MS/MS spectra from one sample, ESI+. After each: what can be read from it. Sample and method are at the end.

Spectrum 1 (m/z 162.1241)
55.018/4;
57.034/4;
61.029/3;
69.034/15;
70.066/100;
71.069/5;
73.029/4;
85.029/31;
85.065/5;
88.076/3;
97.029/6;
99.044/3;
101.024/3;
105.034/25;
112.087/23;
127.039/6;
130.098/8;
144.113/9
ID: Fragment formulas: 112.087 C5H10N3+, 85.029 C4H5O2+, 70.066 C4H8N+, 69.034 C4H5O+. Ion C6H16N3O2+, likely [M+H]+ of C6H15N3O2; structure open. Estimated probability 0.94. RT 0.3 min.

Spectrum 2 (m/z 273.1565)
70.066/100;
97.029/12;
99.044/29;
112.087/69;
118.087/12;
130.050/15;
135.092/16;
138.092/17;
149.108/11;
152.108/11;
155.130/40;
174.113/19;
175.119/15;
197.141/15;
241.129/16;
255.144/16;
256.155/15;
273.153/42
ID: Assigned ions: 112.087 C5H10N3+, 70.066 C4H8N+. Ion C11H21N4O4+, likely [M+H]+ of C11H20N4O4; structure open. Likely class: Carboxylic acids and derivatives. Estimated probability 0.95. RT 0.4 min.

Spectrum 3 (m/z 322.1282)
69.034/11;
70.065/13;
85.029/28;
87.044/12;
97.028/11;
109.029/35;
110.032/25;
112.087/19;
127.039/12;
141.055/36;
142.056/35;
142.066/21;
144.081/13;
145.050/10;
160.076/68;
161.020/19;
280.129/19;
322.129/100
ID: Fragments: 160.076 C10H10NO+, 141.055 C7H9O3+. Ion C16H20NO6+, likely [M+H]+ of C16H19NO6; structure open. Estimated probability 0.96. RT 0.4 min.

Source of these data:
Species: Homo sapiens
Acquired on: Q Exactive
Run details: time: day 3; material: arm skin swab; method: C18 reverse phase, positive ESI, Q Exactive; extract: ethanol-water (9:1)
